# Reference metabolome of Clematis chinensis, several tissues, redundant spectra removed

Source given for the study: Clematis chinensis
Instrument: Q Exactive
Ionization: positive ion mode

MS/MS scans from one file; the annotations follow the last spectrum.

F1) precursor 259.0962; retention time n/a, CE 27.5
55.019	5	C3H3O+
69.034	4	C4H5O+
69.070	3	C5H9+
97.029	4	C5H5O2+
128.062	9	C10H8+•
143.085	9	C11H11+
145.065	3	C10H9O+
153.070	4	C12H9+
159.044	3	C10H7O2+
171.080	13	C12H11O+
173.059	7	C11H9O2+
184.052	4
185.059	4	C12H9O2+
187.038	5	C11H7O3+
191.034	5	C10H7O4+
199.075	9	C13H11O2+
201.054	12	C12H9O3+
203.034	12	C11H7O4+
205.049	7	C11H9O4+
215.034	18	C12H7O4+
216.041	4
216.077	4
217.049	6	C12H9O4+
227.070	21	C14H11O3+
229.049	39	C13H9O4+
243.065	7	C14H11O4+
244.072	23	C14H12O4+•
259.096	100	C15H15O4+ (precursor)
F2) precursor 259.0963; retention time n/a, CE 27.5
91.055	2
119.049	2
121.065	5	C8H9O+
128.062	10	C10H8+•
131.049	4	C9H7O+
143.085	8	C11H11+
161.059	7	C10H9O2+
162.031	7	C9H6O3+•
171.080	9	C12H11O+
177.055	3	C10H9O3+
189.054	10	C11H9O3+
190.026	13	C10H6O4+•
191.033	3	C10H7O4+
199.038	4
199.075	11	C13H11O2+
201.054	2
202.026	4
205.049	60	C11H9O4+
212.046	9	C13H8O3+•
217.049	11	C12H9O4+
217.084	4
219.065	3	C12H11O4+
227.070	21	C14H11O3+
229.049	9	C13H9O4+
231.065	3	C13H11O4+
231.101	2	C14H15O3+
244.073	6	C14H12O4+•
259.096	100	C15H15O4+ (precursor)
F3) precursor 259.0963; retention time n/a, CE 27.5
67.055	2	C5H7+
91.055	2	C7H7+
98.976	2
105.070	3	C8H9+
121.065	4	C8H9O+
128.062	7	C10H8+•
131.049	3	C9H7O+
143.085	5	C11H11+
149.060	2	C9H9O2+
161.060	5	C10H9O2+
162.031	6	C9H6O3+•
171.080	7	C12H11O+
174.031	2
177.054	2	C10H9O3+
189.055	8	C11H9O3+
190.026	11	C10H6O4+•
199.038	3	C12H7O3+
199.075	8	C13H11O2+
201.055	2	C12H9O3+
202.026	4
205.049	42	C11H9O4+
212.046	6	C13H8O3+•
217.050	8	C12H9O4+
217.086	3	C13H13O3+
227.070	14	C14H11O3+
229.049	8	C13H9O4+
244.073	5	C14H12O4+•
259.096	100	C15H15O4+ (precursor)
F4) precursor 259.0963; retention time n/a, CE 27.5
57.071	5	C4H9+
71.086	2
72.081	18
90.092	13
121.065	3	C8H9O+
128.062	9	C10H8+•
131.049	3	C9H7O+
143.085	8	C11H11+
149.059	2	C9H9O2+
161.060	7	C10H9O2+
162.031	7	C9H6O3+•
171.080	9	C12H11O+
174.031	2
185.023	2
189.054	8	C11H9O3+
190.026	11	C10H6O4+•
199.039	4	C12H7O3+
199.075	10	C13H11O2+
201.055	3	C12H9O3+
202.026	4
205.049	54	C11H9O4+
212.047	7	C13H8O3+•
217.050	9	C12H9O4+
227.070	14	C14H11O3+
229.049	8	C13H9O4+
231.064	2	C13H11O4+
244.073	6	C14H12O4+•
259.096	100	C15H15O4+ (precursor)
F5) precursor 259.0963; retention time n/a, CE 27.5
67.055	4	C5H7+
86.097	6
121.065	7	C8H9O+
128.062	16	C10H8+•
131.049	8	C9H7O+
143.085	11	C11H11+
159.044	4	C10H7O2+
161.060	10	C10H9O2+
162.031	14	C9H6O3+•
171.043	4	C11H7O2+
171.080	12	C12H11O+
189.054	17	C11H9O3+
190.026	20	C10H6O4+•
191.034	4	C10H7O4+
199.039	11	C12H7O3+
199.075	18	C13H11O2+
201.055	5	C12H9O3+
205.049	95	C11H9O4+
212.046	7
215.034	6	C12H7O4+
217.049	9	C12H9O4+
217.085	7
219.065	6	C12H11O4+
227.070	36	C14H11O3+
229.049	11	C13H9O4+
231.065	9	C13H11O4+
244.073	10	C14H12O4+•
259.096	100	C15H15O4+ (precursor)
F6) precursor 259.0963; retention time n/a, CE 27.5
67.055	4	C5H7+
121.065	7	C8H9O+
128.062	15	C10H8+•
131.049	7	C9H7O+
143.085	12	C11H11+
149.059	4	C9H9O2+
161.059	8	C10H9O2+
162.031	12	C9H6O3+•
171.080	14	C12H11O+
189.054	15	C11H9O3+
190.026	20	C10H6O4+•
199.039	11	C12H7O3+
199.075	17	C13H11O2+
201.055	4	C12H9O3+
202.026	4
203.070	5	C12H11O3+
205.049	87	C11H9O4+
212.046	6
215.034	5	C12H7O4+
217.049	9	C12H9O4+
217.085	6
219.065	5	C12H11O4+
227.070	34	C14H11O3+
229.049	10	C13H9O4+
231.065	8	C13H11O4+
231.101	4	C14H15O3+
244.073	9
259.096	100	C15H15O4+ (precursor)
F7) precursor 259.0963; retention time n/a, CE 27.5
55.019	8	C3H3O+
55.055	4
67.055	8	C5H7+
69.034	5	C4H5O+
69.071	25	C5H9+
79.055	20	C6H7+
81.071	4
89.039	13	C7H5+
91.055	3
95.050	3
97.029	3
97.065	100	C6H9O+
105.070	4
107.049	3
117.034	14	C8H5O+
119.086	3
133.028	5	C8H5O2+
133.101	3
134.036	5
135.044	24	C8H7O2+
145.028	14	C9H5O2+
145.101	3
159.044	3
161.023	11	C9H5O3+
163.039	84	C9H7O3+
173.023	42
215.070	35	C13H11O3+
259.096	22	C15H15O4+ (precursor)
F8) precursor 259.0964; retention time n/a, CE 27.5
72.081	8
90.092	6
121.065	6	C8H9O+
128.062	13	C10H8+•
131.049	5	C9H7O+
143.085	10	C11H11+
149.059	3	C9H9O2+
161.060	9	C10H9O2+
162.031	9	C9H6O3+•
171.080	11	C12H11O+
174.031	3
177.054	3	C10H9O3+
189.054	11	C11H9O3+
190.026	18	C10H6O4+•
199.039	6	C12H7O3+
199.075	15	C13H11O2+
201.054	3	C12H9O3+
202.026	5
205.049	77	C11H9O4+
212.046	11	C13H8O3+•
217.049	13	C12H9O4+
217.085	4
219.065	3
227.070	26	C14H11O3+
229.049	12	C13H9O4+
231.101	3
244.073	7
259.096	100	C15H15O4+ (precursor)
F9) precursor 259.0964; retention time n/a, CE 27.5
69.071	33	C5H9+
79.055	12	C6H7+
91.055	13	C7H7+
93.070	11	C7H9+
97.065	40	C6H9O+
105.070	12	C8H9+
119.049	15	C8H7O+
121.065	14	C8H9O+
128.062	32	C10H8+•
133.065	12	C9H9O+
143.085	38	C11H11+
147.044	15	C9H7O2+
149.060	9	C9H9O2+
163.039	21	C9H7O3+
171.080	42	C12H11O+
173.023	23
175.039	19	C10H7O3+
177.055	12	C10H9O3+
191.033	24	C10H7O4+
199.075	63	C13H11O2+
201.055	9	C12H9O3+
203.034	11	C11H7O4+
205.049	13	C11H9O4+
215.070	25	C13H11O3+
217.049	35	C12H9O4+
227.070	55	C14H11O3+
229.049	56	C13H9O4+
259.096	100	C15H15O4+ (precursor)
F10) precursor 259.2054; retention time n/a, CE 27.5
57.071	16	C4H9+
67.055	14	C5H7+
69.071	8	C5H9+
71.086	8	C5H11+
79.055	14	C6H7+
81.070	13	C6H9+
91.055	30	C7H7+
93.070	11	C7H9+
95.086	10	C7H11+
105.070	67	C8H9+
117.070	21	C9H9+
119.086	22	C9H11+
129.070	14	C10H9+
131.085	21	C10H11+
133.101	18	C10H13+
143.085	14	C11H11+
145.101	21	C11H13+
147.117	10	C11H15+
157.101	14	C12H13+
159.117	10	C12H15+
161.096	8	C11H13O+
161.132	16	C12H17+
171.117	21	C13H15+
173.132	7	C13H17+
175.148	30	C13H19+
185.132	13	C14H17+
241.195	31	C18H25+
259.205	100	C18H27O+ (precursor)
F11) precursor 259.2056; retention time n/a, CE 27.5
57.071	20	C4H9+
67.055	19	C5H7+
69.071	10	C5H9+
79.055	14	C6H7+
81.071	15	C6H9+
91.055	40	C7H7+
93.070	14	C7H9+
95.050	11	C6H7O+
95.086	9	C7H11+
105.070	73	C8H9+
117.070	25	C9H9+
119.086	25	C9H11+
129.070	16	C10H9+
131.085	23	C10H11+
133.101	16	C10H13+
143.085	13	C11H11+
145.101	20	C11H13+
147.117	10	C11H15+
157.101	14	C12H13+
159.117	11	C12H15+
161.132	14	C12H17+
171.117	20	C13H15+
173.132	8	C13H17+
175.148	30	C13H19+
185.132	11	C14H17+
205.049	9
241.195	31	C18H25+
259.206	100	C18H27O+ (precursor)
F12) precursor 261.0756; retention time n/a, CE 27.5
103.055	3
121.065	3
131.049	22	C9H7O+
155.049	3
159.044	12	C10H7O2+
162.031	7
163.075	5	C10H11O2+
176.046	5
183.044	3
190.026	9
191.070	2
200.047	5
203.034	18	C11H7O4+
204.041	7
205.049	49	C11H9O4+
211.038	4	C13H7O3+
219.065	100	C12H11O4+
220.068	2
228.041	7
243.065	7	C14H11O4+
246.052	3
261.076	81	C14H13O5+ (precursor)
F13) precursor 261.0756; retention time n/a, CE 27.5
88.076	4
103.054	2
121.065	2
131.049	22	C9H7O+
155.049	2
159.044	11	C10H7O2+
161.059	4	C10H9O2+
162.031	3
163.075	4	C10H11O2+
174.031	2
176.047	4
183.043	2
189.055	2
190.026	3
191.034	3
191.070	2
200.047	3
203.034	15	C11H7O4+
204.041	6
205.049	20	C11H9O4+
211.039	3	C13H7O3+
214.216	5
217.049	4	C12H9O4+
219.065	70	C12H11O4+
228.042	4
243.064	4	C14H11O4+
246.052	2
261.075	100	C14H13O5+ (precursor)
F14) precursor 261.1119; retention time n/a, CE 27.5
122.036	2
133.028	25	C8H5O2+
137.060	6	C8H9O2+
165.054	3
177.054	2
178.026	13	C9H6O4+•
193.049	100	C10H9O4+
205.050	12	C11H9O4+
261.112	7	C15H17O4+ (precursor)
F15) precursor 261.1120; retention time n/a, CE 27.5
121.065	8	C8H9O+
131.049	7	C9H7O+
149.059	4
159.044	4
162.031	15	C9H6O3+•
177.055	3
190.026	20	C10H6O4+•
205.049	100	C11H9O4+
206.053	2
219.065	8	C12H11O4+
261.112	10	C15H17O4+ (precursor)
F16) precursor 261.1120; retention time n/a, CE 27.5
83.050	2	C5H7O+
119.086	1	C9H11+
121.065	1	C8H9O+
131.049	2	C9H7O+
147.044	3	C9H7O2+
149.060	2	C9H9O2+
159.044	2	C10H7O2+
159.080	2	C11H11O+
162.031	3
163.039	3	C9H7O3+
175.039	3	C10H7O3+
177.054	26	C10H9O3+
185.059	2	C12H9O2+
188.047	1
191.034	11	C10H7O4+
203.034	33	C11H7O4+
204.041	2
205.049	4	C11H9O4+
213.054	2	C13H9O3+
216.042	2
217.049	3	C12H9O4+
218.057	2
219.065	2	C12H11O4+
229.086	2	C14H13O3+
231.065	17	C13H11O4+
245.081	1	C14H13O4+
246.088	6	C14H14O4+•
261.112	100	C15H17O4+ (precursor)
F17) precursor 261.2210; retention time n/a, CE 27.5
55.055	15	C4H7+
67.055	46	C5H7+
69.071	12	C5H9+
79.055	62	C6H7+
81.070	50	C6H9+
83.086	8	C6H11+
91.055	31	C7H7+
93.070	80	C7H9+
95.050	7	C6H7O+
95.086	37	C7H11+
105.070	19	C8H9+
107.086	53	C8H11+
109.101	16	C8H13+
117.070	7	C9H9+
119.086	17	C9H11+
121.101	44	C9H13+
131.085	16	C10H11+
133.101	14	C10H13+
135.117	34	C10H15+
145.101	15	C11H13+
147.117	10	C11H15+
149.132	29	C11H17+
159.117	10	C12H15+
161.132	13	C12H17+
163.148	18	C12H19+
173.132	11	C13H17+
243.210	29	C18H27+
261.221	100	C18H29O+ (precursor)
F18) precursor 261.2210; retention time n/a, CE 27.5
55.055	17	C4H7+
67.055	49	C5H7+
69.071	14	C5H9+
79.055	69	C6H7+
81.070	56	C6H9+
83.086	8	C6H11+
91.055	34	C7H7+
93.070	88	C7H9+
95.049	8	C6H7O+
95.086	41	C7H11+
105.070	23	C8H9+
107.086	54	C8H11+
109.101	16	C8H13+
119.086	16	C9H11+
121.101	45	C9H13+
131.085	16	C10H11+
133.101	16	C10H13+
135.117	39	C10H15+
145.101	16	C11H13+
147.117	12	C11H15+
149.132	28	C11H17+
159.117	9	C12H15+
161.132	12	C12H17+
163.148	17	C12H19+
173.132	11	C13H17+
187.148	7	C14H19+
243.210	28	C18H27+
261.221	100	C18H29O+ (precursor)
F19) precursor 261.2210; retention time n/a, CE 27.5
55.055	15	C4H7+
67.055	39	C5H7+
69.071	12	C5H9+
79.055	55	C6H7+
81.070	45	C6H9+
83.086	6	C6H11+
91.055	28	C7H7+
93.070	72	C7H9+
95.050	7	C6H7O+
95.086	31	C7H11+
105.070	19	C8H9+
107.086	44	C8H11+
109.101	13	C8H13+
117.070	6	C9H9+
119.086	16	C9H11+
121.101	38	C9H13+
131.085	13	C10H11+
133.101	12	C10H13+
135.117	31	C10H15+
145.101	12	C11H13+
147.117	10	C11H15+
149.132	24	C11H17+
159.117	10	C12H15+
161.132	10	C12H17+
163.148	15	C12H19+
173.132	9	C13H17+
243.210	21	C18H27+
261.221	100	C18H29O+ (precursor)
F20) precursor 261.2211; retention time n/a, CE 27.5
55.055	12	C4H7+
67.055	40	C5H7+
69.071	12	C5H9+
79.055	54	C6H7+
81.070	43	C6H9+
83.086	8	C6H11+
91.055	27	C7H7+
93.070	73	C7H9+
95.050	7	C6H7O+
95.086	33	C7H11+
105.070	21	C8H9+
107.086	47	C8H11+
109.101	13	C8H13+
117.070	6	C9H9+
119.086	13	C9H11+
121.101	40	C9H13+
131.086	16	C10H11+
133.101	13	C10H13+
135.117	36	C10H15+
145.101	14	C11H13+
147.117	9	C11H15+
149.132	27	C11H17+
159.117	13	C12H15+
161.132	10	C12H17+
163.148	16	C12H19+
173.132	8	C13H17+
243.211	27	C18H27+
261.221	100	C18H29O+ (precursor)
F21) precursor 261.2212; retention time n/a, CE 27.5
55.055	14	C4H7+
67.055	50	C5H7+
69.071	16	C5H9+
79.055	67	C6H7+
81.070	56	C6H9+
83.086	8	C6H11+
91.055	37	C7H7+
93.070	75	C7H9+
95.086	35	C7H11+
105.070	27	C8H9+
107.086	49	C8H11+
109.101	16	C8H13+
117.070	16	C9H9+
119.086	24	C9H11+
121.101	37	C9H13+
131.086	36	C10H11+
133.101	17	C10H13+
135.117	29	C10H15+
145.101	25	C11H13+
147.117	15	C11H15+
149.132	17	C11H17+
159.117	21	C12H15+
161.132	15	C12H17+
163.148	14	C12H19+
173.133	18	C13H17+
187.148	13	C14H19+
243.210	67	C18H27+
261.221	100	C18H29O+ (precursor)
F22) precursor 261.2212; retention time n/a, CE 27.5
55.055	15	C4H7+
57.071	8	C4H9+
67.055	42	C5H7+
69.071	13	C5H9+
79.055	55	C6H7+
81.070	44	C6H9+
83.086	10	C6H11+
91.055	33	C7H7+
93.070	70	C7H9+
95.086	33	C7H11+
105.070	22	C8H9+
107.086	46	C8H11+
109.101	13	C8H13+
117.070	8	C9H9+
119.086	15	C9H11+
121.101	30	C9H13+
131.085	14	C10H11+
133.101	13	C10H13+
135.117	27	C10H15+
145.101	15	C11H13+
147.117	12	C11H15+
149.132	23	C11H17+
159.116	10
161.132	8	C12H17+
163.148	14	C12H19+
173.132	9	C13H17+
243.211	31	C18H27+
261.221	100	C18H29O+ (precursor)

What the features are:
F1 (259.0962): Likely formula C15H14O4 ([M+H]+, ion C15H15O4+).
Ranked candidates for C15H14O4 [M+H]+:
- 17% Xanthoxyletin, COc1c2c(cc3oc(=O)ccc13)OC(C)(C)C=C2
- 6% Luvangetin, COc1c2c(cc3ccc(=O)oc13)C=CC(C)(C)O2
- 77% none of these
F2 (259.0963): The ion is best explained as C15H15O4+.
F3 (259.0963): The ion is C15H15O4+. Class: Coumarins and derivatives.
F4 (259.0963): The ion is C15H15O4+. Class: Coumarins and derivatives.
F5 (259.0963): The ion is C15H15O4+. Class: Coumarins and derivatives.
F6 (259.0963): The ion is C15H15O4+.
F7 (259.0963): The ion is C15H15O4+.
F8 (259.0964): The ion is C15H15O4+. Class: Coumarins and derivatives.
F9 (259.0964): The ion is C15H15O4+.
F10 (259.2054): The ion is C18H27O+. Class: Fatty Acyls.
F11 (259.2056): The ion is C18H27O+. Class: Fatty Acyls.
F12 (261.0756): Likely formula C14H12O5 ([M+H]+, ion C14H13O5+).
F13 (261.0756): Likely formula C14H12O5 ([M+H]+, ion C14H13O5+).
F14 (261.1119): Likely formula C15H16O4 ([M+H]+, ion C15H17O4+). Class: Coumarins and derivatives.
F15 (261.1120): Likely formula C15H16O4 ([M+H]+, ion C15H17O4+).
F16 (261.1120): Likely formula C15H16O4 ([M+H]+, ion C15H17O4+).
F17 (261.2210): The ion is C18H29O+.
F18 (261.2210): The ion is C18H29O+.
F19 (261.2210): The ion is C18H29O+.
F20 (261.2211): The ion is C18H29O+.
F21 (261.2212): The ion is C18H29O+.
F22 (261.2212): The ion is C18H29O+.
